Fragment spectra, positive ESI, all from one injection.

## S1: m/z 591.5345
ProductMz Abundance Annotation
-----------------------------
  69.0699         1   C5H9+
  71.0856         2  C5H11+
  81.0700         2   C6H9+
  83.0856         2  C6H11+
  85.1013         1  C6H13+
  95.0856         3  C7H11+
  97.1013         2  C7H13+
 109.1011         2  C8H13+
 111.1170         1  C8H15+
 121.1008         1  C9H13+
 123.1165         1  C9H15+
 137.1329         1 C10H17+
 151.1483         1 C11H19+
 228.9657         1
 247.2423         1 C18H31+
 253.2523         2 C17H33O+
 265.2525         4 C18H33O+
 591.5344       100 precursor
ID: C38H71O4+; most likely C38H72O5 as [M+H-H2O]+. No structure assigned. Class: Glycerolipids. tR 8.8 min. Collision energy 23.

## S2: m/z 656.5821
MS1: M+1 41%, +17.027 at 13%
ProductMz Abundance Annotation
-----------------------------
 157.9304        30
 228.9628        43
 262.2532       100 C18H32N+
 264.2690        58 C18H34N+
 280.2633        31 C18H34NO+
 442.8852        29
 467.4088        49 C29H55O4+
 623.3886        30
 638.6185        41
ID: Ion formula C39H78NO6+; adduct and structure open. Class: Glycerolipids. tR 9.1 min. Collision energy 23.

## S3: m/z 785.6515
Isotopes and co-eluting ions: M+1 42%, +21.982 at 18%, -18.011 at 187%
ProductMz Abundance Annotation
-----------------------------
 184.0731       100 C5H15NO4P+
 644.5675         2
ID: Lipid SM 40:2;O2 (C45H89N2O6P, [M+H]+); chains and positions are not fixed. tR 7.9 min. Collision energy 23.

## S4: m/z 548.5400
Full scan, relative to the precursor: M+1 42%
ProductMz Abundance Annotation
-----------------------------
 252.2685         8 C17H34N+
 264.2683       100 C18H34N+
 266.2847         2
 278.2841        35 C19H36N+
 282.2790        14 C18H36NO+
 284.2945         2
 296.2947         5 C19H38NO+
 518.5294         6 C35H68NO+ (loss of CH2O)
 530.5290        12 C36H68NO+ (loss of H2O)
 548.5395        51 precursor
ID: Lipid: Cer 36:1;O2 (C36H71NO3, [M+H-H2O]+). tR 7.9 min. Collision energy 23.

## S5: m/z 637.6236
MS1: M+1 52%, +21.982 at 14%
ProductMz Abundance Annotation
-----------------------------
  88.0757         8 C4H10NO+
 228.9636         2
 310.3103        24 C20H40NO+
 353.3525        74 C22H45N2O+
 354.3359        14 C22H44NO2+
 355.3398        10
 371.3630        79 C22H47N2O2+
 380.3523        10 C24H46NO2+
 381.3566        12
 619.6135        70 C40H79N2O2+ (loss of H2O)
 620.6023         5
 637.6234       100 precursor
ID: C40H81N2O3+; most likely C40H80N2O3 as [M+H]+. No structure assigned. Class: Fatty Acyls. tR 8.4 min. Collision energy 23.
Candidates for C40H80N2O3 [M+H]+, with the chance of each: CCCCCCCCCCCCCCCCCC(=O)NCCN(CCO)C(=O)CCCCCCCCCCCCCCCCC (45%); CCCCCCCCCCCCCCCCCC(=O)OCCN(CCN)C(=O)CCCCCCCCCCCCCCCCC (in silico) (8%); other (47%)

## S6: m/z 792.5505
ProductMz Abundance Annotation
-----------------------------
 164.0083         9 C2H8NNaO4P+
 184.0732       100
 185.0768        12
 607.5560         2
 629.5472         2
 651.5308        23 C41H72NaO4+
 733.5102         4
 749.5074        18 C41H75NaO8P+ (loss of C2H5N)
 792.5428        47 precursor
ID: Ion formula C43H80NNaO8P+; adduct and structure open. Class: Glycerophospholipids. This ion alone may not settle the call. tR 7.9 min. Collision energy 23.

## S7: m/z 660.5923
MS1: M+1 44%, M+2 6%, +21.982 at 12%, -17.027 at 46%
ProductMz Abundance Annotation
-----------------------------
  89.0599         3
 116.1072         3
 133.0861         3
 378.3366       100 C24H44NO2+
 380.3521        75 C24H46NO2+
 396.3479         3
 398.3631         5 C24H48NO3+
 642.5811        21 C42H76NO3+ (loss of H2O)
 660.5930        13 precursor
ID: C42H78NO4+; most likely C42H77NO4 as [M+H]+. No structure assigned. Class: Fatty Acyls. tR 8.2 min. Collision energy 23.
Candidates for C42H77NO4 [M+H]+, with the chance of each: CCCCCC=CCC=CCCCCCCCC(=O)OCC(CCN(C)C)OC(=O)CCCCCCCC=CCCCCCCCC (in silico) (17%); other (83%)

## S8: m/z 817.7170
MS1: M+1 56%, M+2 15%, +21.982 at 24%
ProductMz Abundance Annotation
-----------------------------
 184.0732       100 C5H15NO4P+
 185.0770         6
 817.7242         4 precursor
ID: sphingomyelin; SM 42:0;O2; C47H97N2O6P; [M+H]+. tR 9.0 min. Collision energy 23.

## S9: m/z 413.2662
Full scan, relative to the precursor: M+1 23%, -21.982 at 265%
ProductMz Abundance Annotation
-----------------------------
 120.8609         1
 228.9644         1
 263.9259         1
 301.1408        10 C16H22NaO4+
 413.2659       100 precursor
ID: Ion formula C24H38NaO4+; adduct and structure open. Class: Benzene and substituted derivatives. tR 8.2 min. Collision energy 23.
Candidates for C24H38O4 [M+Na]+, with the chance of each: Dioctyl Phthalate, CCCCCCCCOC(=O)c1ccccc1C(=O)OCCCCCCCC (37%); Diisooctyl phthalate, CC(C)CCCCCOC(=O)c1ccccc1C(=O)OCCCCCC(C)C (12%); other (51%)

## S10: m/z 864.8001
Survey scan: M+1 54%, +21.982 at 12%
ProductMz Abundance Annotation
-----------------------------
 102.1277       100
 178.8018         5
 202.0892        12
 363.2742         5 C19H39O6+
 742.3970         6
ID: Ion formula C54H106NO6+; adduct and structure open. tR 11.2 min. Collision energy 23.

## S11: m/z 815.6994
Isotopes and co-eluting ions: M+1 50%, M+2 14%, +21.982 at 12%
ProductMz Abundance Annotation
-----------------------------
 184.0733       100 C5H15NO4P+
 200.0680         2
 202.0775         9
 265.8217         2
 815.7015         4 precursor
ID: Lipid: SM 42:1;O2 (C47H95N2O6P, [M+H]+). tR 9.6 min. Collision energy 23.

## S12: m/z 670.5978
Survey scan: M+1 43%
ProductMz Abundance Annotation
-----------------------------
 118.9129        17
 202.0895        30
 228.9642        39
 239.2224        16
 248.8900        19
 298.1714        17
 341.3061        17 C21H41O3+
 369.2996        36 C22H41O4+
 425.3629        28 C26H49O4+
 453.3950        44 C28H53O4+
 481.4237        91 C30H57O4+
 509.4550       100 C32H61O4+
 646.5909        18
 670.5948        23 precursor
ID: Tentative composition C40H80NO6+. tR 9.9 min. Collision energy 23.

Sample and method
Source: Homo sapiens
Instrument: Thermo Orbitrap Exploris 240
Strain: HFF-hTERT fibroblasts
Time: 72 hours post infection
Treatment: mock infection
Material: cultured fibroblast cells
Run details: infection status: Uninfected
Project: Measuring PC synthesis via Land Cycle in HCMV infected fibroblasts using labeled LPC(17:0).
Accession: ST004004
